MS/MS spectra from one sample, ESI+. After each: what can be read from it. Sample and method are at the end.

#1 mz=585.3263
{344.2244 (52)  344.1822 (1000)(C15H26N3O6+)  326.1708 (47)(C15H24N3O5+)  247.1277 (53)  242.1505 (140)(C11H20N3O3+)  229.1183 (204)(C10H17N2O4+)  227.1032 (492)  225.1234 (44)(C11H17N2O3+)  208.0967 (40)  199.1079 (308)(C9H15N2O3+)  183.1135 (52)(C9H15N2O2+)  131.1183 (157)(C6H15N2O+)  86.0966 (324)(C5H12N+)}
Call: Likely formula C26H44N6O9 ([M+H]+, ion C26H45N6O9+). Estimated probability 0.97. Retention time: 2.0 min.
Chance of each structure for C26H44N6O9 [M+H]+: CC(C)CC(N)C(=O)NC(CCC(N)=O)C(=O)N1CCCC1C(=O)NC(CCC(=O)O)C(=O)NC(C(=O)O)C(C)C (in silico) (0.11); CCC(C)C(N)C(=O)NC(CCC(N)=O)C(=O)N1CCCC1C(=O)NC(CCC(=O)O)C(=O)NC(C(=O)O)C(C)C (in silico) (0.07); other (0.82)

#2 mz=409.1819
{391.1708 (38)  373.1623 (171)(C16H25N2O8+ (2 H2O lost))  355.1507 (156)(C16H23N2O7+ (3 H2O lost))  337.1387 (45)(C16H21N2O6+ (H8O4 lost))  327.1547 (34)  325.1396 (1000)(C15H21N2O6+ (CH8O4 lost))  307.1300 (61)(C15H19N2O5+)  279.1339 (90)(C14H19N2O4+)  265.1184 (70)(C13H17N2O4+)  261.1230 (71)(C14H17N2O3+)  247.1275 (44)  212.0928 (72)(C10H14NO4+)  210.1127 (75)(C11H16NO3+)  201.1235 (68)(C9H17N2O3+)  198.0769 (39)  166.0863 (107)(C9H12NO2+)  150.0558 (48)(C8H8NO2+)  144.0657 (55)(C6H10NO3+)  132.1021 (45)(C6H14NO2+)  126.0551 (33)  96.0445 (243)(C5H6NO+)  86.0966 (108)(C5H12N+)}
Call: Likely formula C16H28N2O10 ([M+H]+, ion C16H29N2O10+). Estimated probability 0.96. Retention time: 0.9 min.
Chance of each structure for C16H28N2O10 [M+H]+: N-(1-deoxyfructos-1-yl)-isoleucyl-aspartate, CCC(C)C(NCC1(O)OCC(O)C(O)C1O)C(=O)NC(CC(=O)O)C(=O)O (0.11); CC(C)CC(NC(=O)C(CC(=O)O)NCC(=O)C(O)C(O)C(O)CO)C(=O)O (in silico) (0.07); other (0.82)

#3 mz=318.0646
{318.0648 (337)(C12H16NO7S+ precursor)  274.1423 (30)  144.0478 (75)(C6H10NOS+)  126.0373 (1000)(C6H8NS+)}
Call: Ion C12H16NO7S+; neutral C12H15NO7S, RDBE 6; structure open. Retention time: 1.6 min.

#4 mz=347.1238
{347.1233 (85)(C17H19N2O6+ precursor)  209.0810 (1000)(C11H13O4+)  191.0703 (143)(C11H11O3+)  177.0547 (46)(C10H9O3+)  167.0704 (421)(C9H11O3+)  167.0341 (151)(C8H7O4+)  139.0503 (686)(C6H7N2O2+)  121.0399 (82)(C6H5N2O+)}
Call: Likely formula C17H18N2O6 ([M+H]+, ion C17H19N2O6+). Estimated probability 0.92. Retention time: 2.0 min.

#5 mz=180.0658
{180.0654 (88)(C9H10NO3+ precursor)  152.0707 (503)(C8H10NO2+ (CO lost))  134.0600 (406)(C8H8NO+ (CH2O2 lost))  108.0444 (1000)(C6H6NO+ (C3H4O2 lost))  106.0652 (219)(C7H8N+ (C2H2O3 lost))  80.0497 (55)(C5H6N+)  79.0545 (42)(C6H7+)}
Call: The ion is C9H10NO3+. Estimated probability 1.00. Retention time: 1.5 min.
Chance of each structure: 2-[2-formyl-5-(hydroxymethyl)pyrrol-1-yl]propanoic acid, CC(C(=O)O)n1c(C=O)ccc1CO as [M+H-H2O]+ (in silico) (0.17); CC1C(=O)OCc2ccc(C=O)n21 as [M+H]+ (0.04); other (0.79)

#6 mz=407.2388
{389.2289 (123)(C18H33N2O7+ (H2O lost))  371.2179 (383)(C18H31N2O6+ (2 H2O lost))  353.2075 (292)(C18H29N2O5+ (3 H2O lost))  323.1968 (1000)(C17H27N2O4+ (CH8O4 lost))  311.1962 (65)(C16H27N2O4+ (C2H8O4 lost))  308.1588 (237)  277.1912 (40)(C16H25N2O2+)  271.2021 (424)(C14H27N2O3+)  248.1496 (79)(C11H22NO5+)  245.1860 (102)(C12H25N2O3+)  245.0938 (50)  230.1389 (174)(C11H20NO4+)  212.1277 (133)(C11H18NO3+)  211.1055 (49)  210.1130 (100)(C11H16NO3+)  196.1336 (96)(C11H18NO2+)  194.1174 (41)(C11H16NO2+)  164.1072 (249)(C10H14NO+)  158.1175 (40)  152.1076 (58)(C9H14NO+)  112.1120 (129)(C7H14N+)  86.0966 (191)(C5H12N+)}
Call: Likely formula C18H34N2O8 ([M+H]+, ion C18H35N2O8+). Class: Carboxylic acids and derivatives. Estimated probability 0.76. Retention time: 2.0 min.

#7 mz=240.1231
{240.1232 (1000)(C12H18NO4+ precursor)  222.1127 (406)(C12H16NO3+ (H2O lost))  222.0911 (20)  195.1231 (21)  126.0551 (142)(C6H8NO2+)  108.0445 (121)(C6H6NO+)}
Call: Best ion formula, uncertain: C12H18NO4+. Estimated probability 0.86. Retention time: 1.5 min.

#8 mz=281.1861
{281.1857 (474)(C15H25N2O3+ precursor)  263.1748 (44)(C15H23N2O2+ (H2O lost))  263.0966 (67)  239.1756 (1000)(C13H23N2O2+ (C2H2O lost))  213.1591 (40)  136.0757 (87)(C8H10NO+)  114.0913 (117)(C6H12NO+)  112.1126 (55)(C7H14N+)}
Call: Likely formula C15H24N2O3 ([M+H]+, ion C15H25N2O3+). Estimated probability 0.71. Retention time: 1.9 min.
Chance of each structure for C15H24N2O3 [M+H]+: CCCC12CN(C(C)=O)CC(C)(CN(C(C)=O)C1)C2=O (0.07); CC(=O)N1CC2(C)CN(C(C)=O)CC(C(C)C)(C1)C2=O (0.05); other (0.88)

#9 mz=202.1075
{202.1074 (452)(C9H16NO4+ precursor)  185.0811 (931)(C9H13O4+ (NH3 lost))  184.0970 (76)(C9H14NO3+ (H2O lost))  184.0802 (59)  178.9778 (47)  167.0704 (281)(C9H11O3+ (H2O + NH3 lost))  156.1022 (122)(C8H14NO2+ (CH2O2 lost))  156.0840 (61)  149.0597 (74)(C9H9O2+ (2 H2O + NH3 lost))  142.0865 (162)  139.0755 (1000)(C8H11O2+ (CH5NO2 lost))  131.0820 (36)  131.0491 (92)(C9H7O+ (H9NO3 lost))  125.0589 (37)  121.0649 (352)(C8H9O+ (CH7NO3 lost))  109.0646 (70)(C7H9O+ (C2H7NO3 lost))  95.0493 (72)(C6H7O+)  93.0699 (43)(C7H9+)  89.0233 (61)(C3H5O3+)  84.9594 (36)  81.0701 (43)(C6H9+)  79.0545 (71)(C6H7+)}
Call: The ion is C9H16NO4+. Estimated probability 1.00. Retention time: 0.8 min.

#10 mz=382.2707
{382.2681 (206)(C20H36N3O4+ precursor)  364.2599 (880)(C20H34N3O3+ (H2O lost))  347.2336 (492)(C20H31N2O3+ (H2O + NH3 lost))  346.2491 (74)(C20H32N3O2+ (2 H2O lost))  295.2026 (160)(C16H27N2O3+ (C4H9NO lost))  293.1868 (253)(C16H25N2O3+ (C4H11NO lost))  278.1755 (1000)(C16H24NO3+)  276.1593 (340)  275.1753 (68)  250.1813 (105)(C15H24NO2+)  230.0927 (63)  221.1645 (58)(C13H21N2O+)  211.1455 (54)  209.1287 (119)(C11H17N2O2+)  205.0972 (52)(C11H13N2O2+)  194.1177 (146)(C11H16NO2+)  192.1021 (63)(C11H14NO2+)  191.1182 (97)(C11H15N2O+)  154.0863 (221)(C8H12NO2+)  132.0807 (56)(C9H10N+)  110.0966 (258)(C7H12N+)  84.0809 (80)(C5H10N+)}
Call: Best ion formula, uncertain: C20H36N3O4+. Estimated probability 0.81. Retention time: 2.0 min.

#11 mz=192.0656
{192.0657 (1000)(C10H10NO3+ precursor)  174.0561 (6)  168.9783 (9)  164.0705 (16)(C9H10NO2+ (CO lost))  148.0758 (164)(C9H10NO+ (CO2 lost))  147.0680 (116)(C9H9NO+•)  146.0969 (7)  146.0601 (99)(C9H8NO+ (CH2O2 lost))  146.0296 (6)  144.0659 (7)  140.9818 (10)  133.0648 (30)(C9H9O+ (CHNO2 lost))  133.0523 (17)(C8H7NO+•)  130.0652 (15)(C9H8N+ (CH2O3 lost))  128.0192 (27)  127.9893 (13)  120.0808 (14)(C8H10N+ (C2O3 lost))  118.9837 (5)  118.0652 (33)(C8H8N+ (C2H2O3 lost))  117.0573 (6)  77.0993 (5)}
Call: The ion is C10H10NO3+. Estimated probability 1.00. Retention time: 1.1 min.

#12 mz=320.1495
{320.1499 (1000)(C17H22NO5+ precursor)  302.1389 (323)(C17H20NO4+ (H2O lost))  279.2509 (21)  274.1419 (23)  260.1289 (296)(C15H18NO3+ (C2H4O2 lost))  259.1211 (182)(C15H17NO3+•)  258.1486 (24)  223.0967 (608)(C12H15O4+ (C5H7NO lost))  205.0858 (138)(C12H13O3+)  195.0659 (30)(C10H11O4+)  181.0856 (35)(C10H13O3+)  180.1026 (32)(C10H14NO2+)  167.0340 (673)(C8H7O4+)  136.1126 (22)  125.0235 (188)(C6H5O3+)  112.0755 (115)(C6H10NO+)}
Call: Likely formula C17H21NO5 ([M+H]+, ion C17H22NO5+). Estimated probability 0.87. Retention time: 2.1 min.

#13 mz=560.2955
{344.1823 (37)  330.2012 (56)  231.0977 (332)(C9H15N2O5+)  217.1186 (1000)(C9H17N2O4+)  203.1029 (200)(C8H15N2O4+)  199.1077 (36)  140.0708 (38)  86.0966 (123)(C5H12N+)}
Call: Likely formula C24H41N5O10 ([M+H]+, ion C24H42N5O10+). Estimated probability 0.98. Retention time: 1.8 min.
Chance of each structure for C24H41N5O10 [M+H]+: CCC(C)C(NC(=O)C(CCC(=O)O)NC(=O)C(N)C(C)O)C(=O)N1CCCC1C(=O)NC(C(=O)O)C(C)O (in silico) (0.12); CC(C)CC(NC(=O)C(CCC(=O)O)NC(=O)C(N)C(C)O)C(=O)N1CCCC1C(=O)NC(C(=O)O)C(C)O (in silico) (0.07); other (0.81)

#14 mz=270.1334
{225.0760 (83)(C11H13O5+ (C2H7N lost))  207.0654 (302)(C11H11O4+ (C2H9NO lost))  181.0860 (1000)(C10H13O3+ (C3H7NO2 lost))  149.0599 (483)(C9H9O2+)}
Call: The ion is C13H20NO5+. Estimated probability 0.95. Retention time: 2.0 min.

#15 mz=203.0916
{185.0810 (59)(C9H13O4+ (H2O lost))  171.0652 (1000)(C8H11O4+ (CH4O lost))  167.0703 (121)(C9H11O3+ (2 H2O lost))  153.0546 (93)(C8H9O3+ (CH6O2 lost))  143.0340 (508)(C6H7O4+ (C3H8O lost))  141.0546 (246)(C7H9O3+ (C2H6O2 lost))  139.0753 (34)  129.0545 (37)  129.0183 (358)(C5H5O4+ (C4H10O lost))  125.0598 (127)(C7H9O2+ (C2H6O3 lost))  125.0234 (223)(C6H5O3+ (C3H10O2 lost))  117.0546 (207)(C5H9O3+ (C4H6O2 lost))  115.0390 (169)(C5H7O3+ (C4H8O2 lost))  111.0441 (275)(C6H7O2+ (C3H8O3 lost))  99.0441 (110)(C5H7O2+)  89.0598 (50)(C4H9O2+)  87.0442 (107)(C4H7O2+)  85.0286 (117)(C4H5O2+)  75.0443 (105)(C3H7O2+)}
Call: The ion is C9H15O5+. Estimated probability 0.96. Retention time: 1.6 min.

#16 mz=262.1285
{244.1182 (1000)(C11H18NO5+ (H2O lost))  226.1077 (251)(C11H16NO4+ (2 H2O lost))  208.0970 (393)(C11H14NO3+ (3 H2O lost))  196.0970 (178)(C10H14NO3+ (CH6O3 lost))  136.0757 (35)  112.0758 (193)(C6H10NO+)  100.0758 (336)(C5H10NO+)  97.0285 (94)(C5H5O2+)  84.0810 (31)}
Call: Likely formula C11H19NO6 ([M+H]+, ion C11H20NO6+). Estimated probability 0.98. Retention time: 0.6 min.
Chance of each structure for C11H19NO6 [M+H]+: O=C1CCCCN1CC1(O)OC(CO)C(O)C1O (in silico) (0.12); CC1CCC(=O)N1CC1(O)OCC(O)C(O)C1O (0.07); O=C1CCCCN1CC1(O)OCC(O)C(O)C1O (in silico) (0.05); O=C1CCCCN1C1OC(CO)C(O)C(O)C1O (0.05); other (0.71)

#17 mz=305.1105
{305.1113 (1000)(C13H18N2NaO5+ precursor)  287.1012 (77)(C13H16N2NaO4+ (H2O lost))  259.1058 (37)(C12H16N2NaO3+ (CH2O2 lost))  206.0427 (471)(C8H9NNaO4+ (C5H9NO lost))  188.0326 (137)(C8H7NNaO3+)  156.0806 (30)(C11H10N+)  146.0808 (38)(C6H12NO3+)  110.0717 (21)  90.9776 (21)  86.0968 (21)(C5H12N+)  82.9411 (20)}
Call: Likely formula C13H18N2O5 ([M+Na]+, ion C13H18N2NaO5+). Estimated probability 0.95. Retention time: 2.0 min.
Chance of each structure for C13H18N2O5 [M+Na]+: Cc1cc(O)cc(=O)n1CC(=O)NC(C(=O)O)C(C)C (0.18); other (0.82)

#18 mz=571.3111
{329.1826 (58)(C14H25N4O5+)  243.1342 (103)(C11H19N2O4+)  230.1138 (1000)(C9H16N3O4+)  215.1394 (227)(C10H19N2O3+)  213.0876 (106)  197.1288 (63)(C10H17N2O2+)  133.0610 (67)(C4H9N2O3+)}
Call: Likely formula C25H42N6O9 ([M+H]+, ion C25H43N6O9+). Estimated probability 0.98. Retention time: 1.8 min.
Chance of each structure for C25H42N6O9 [M+H]+: CCC(C)C(NC(=O)C(N)CCC(=O)O)C(=O)NC(C(=O)N1CCCC1C(=O)NC(CC(N)=O)C(=O)O)C(C)C (0.49); other (0.51)

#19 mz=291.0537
{291.0535 (546)(C11H15O7S+ precursor)  209.0810 (1000)(C11H13O4+ (H2O3S lost))  191.0702 (78)(C11H11O3+ (H4O4S lost))  167.0704 (40)  163.0755 (60)(C10H11O2+)  123.0441 (102)(C7H7O2+)}
Call: Best ion formula, uncertain: C11H15O7S+. Estimated probability 0.51. Retention time: 1.6 min.

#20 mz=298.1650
{298.1651 (1000)(C15H24NO5+ precursor)  280.1545 (445)(C15H22NO4+ (H2O lost))  256.1549 (87)(C13H22NO4+ (C2H2O lost))  252.1599 (104)(C14H22NO3+ (CH2O2 lost))  234.1489 (102)(C14H20NO2+ (CH2O2 + H2O lost))  150.0914 (18)(C9H12NO+)  85.0649 (14)}
Call: Likely formula C15H23NO5 ([M+H]+, ion C15H24NO5+). Estimated probability 0.91. Retention time: 1.8 min.

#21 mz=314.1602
{314.1601 (1000)(C15H24NO6+ precursor)  296.1495 (195)(C15H22NO5+ (H2O lost))  278.1392 (23)(C15H20NO4+ (2 H2O lost))  272.1494 (44)(C13H22NO5+ (C2H2O lost))  224.1283 (160)(C12H18NO3+ (C3H6O3 lost))  206.1176 (89)(C12H16NO2+)  204.1020 (10)(C12H14NO2+)  182.1179 (10)(C10H16NO2+)  164.1068 (7)}
Call: Likely formula C15H23NO6 ([M+H]+, ion C15H24NO6+). Estimated probability 0.77. Retention time: 0.6 min.

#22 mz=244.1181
{244.1180 (1000)(C11H18NO5+ precursor)  226.1075 (293)(C11H16NO4+ (H2O lost))  208.0969 (587)(C11H14NO3+ (2 H2O lost))  196.0969 (158)(C10H14NO3+ (CH4O2 lost))  180.1018 (21)  178.0866 (18)  164.0708 (42)(C9H10NO2+ (C2H8O3 lost))  136.0758 (33)(C8H10NO+)  124.0758 (37)(C7H10NO+)  112.0757 (214)(C6H10NO+)  109.0284 (18)  100.0757 (319)(C5H10NO+)  97.0285 (103)(C5H5O2+)  84.0809 (33)(C5H10N+)}
Call: The ion is C11H18NO5+. Estimated probability 0.99. Retention time: 0.5 min.

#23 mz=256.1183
{238.1077 (249)(C12H16NO4+ (H2O lost))  232.9287 (31)  210.1127 (375)(C11H16NO3+ (CH2O2 lost))  198.1121 (42)(C10H16NO3+ (C2H2O2 lost))  192.1021 (372)(C11H14NO2+ (CH2O2 + H2O lost))  166.1225 (36)  164.1072 (1000)(C10H14NO+ (C2H4O4 lost))  152.1068 (36)  148.1122 (116)(C10H14N+)  146.0965 (145)(C10H12N+)  136.1122 (60)(C9H14N+)  134.0965 (51)(C9H12N+)  122.0602 (241)(C7H8NO+)  120.0810 (125)(C8H10N+)  110.0602 (40)(C6H8NO+)  94.0652 (56)(C6H8N+)  85.0650 (70)(C5H9O+)  83.0494 (30)  82.0654 (85)(C5H8N+)}
Call: Likely formula C12H17NO5 ([M+H]+, ion C12H18NO5+). Estimated probability 0.98. Retention time: 2.0 min.
Chance of each structure for C12H17NO5 [M+H]+: O=Cc1ccc(CO)n1CCCCC(O)C(=O)O (in silico) (0.15); other (0.85)

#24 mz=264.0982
{264.0983 (410)(C12H14N3O4+ precursor)  220.1083 (257)(C11H14N3O2+ (CO2 lost))  218.0939 (70)  202.0972 (117)(C11H12N3O+ (CH2O3 lost))  175.0867 (306)(C10H11N2O+ (C2H3NO3 lost))  174.1028 (296)(C10H12N3+ (C2H2O4 lost))  124.0394 (456)(C6H6NO2+)  123.0556 (32)  121.0843 (101)  120.0808 (85)(C8H10N+)  117.0742 (84)  116.0707 (1000)(C5H10NO2+)  105.0449 (46)(C6H5N2+)  96.0444 (213)(C5H6NO+)}
Call: Likely formula C12H13N3O4 ([M+H]+, ion C12H14N3O4+). Estimated probability 0.92. Retention time: 1.8 min.
Chance of each structure for C12H13N3O4 [M+H]+: O=C(NC(=O)N1CCCC1C(=O)O)c1ccccn1 (in silico) (0.11); other (0.89)

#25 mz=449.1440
{225.0759 (133)(C11H13O5+)  207.0653 (299)(C11H11O4+)  181.0860 (1000)(C10H13O3+)  149.0598 (392)(C9H9O2+)}
Call: Level 4: C22H25O10+. Retention time: 2.1 min.

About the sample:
Species: Bacillus subtilis
MS platform: Q Exactive
Dataset: Bacillus-Fungus interaction IV
Tags: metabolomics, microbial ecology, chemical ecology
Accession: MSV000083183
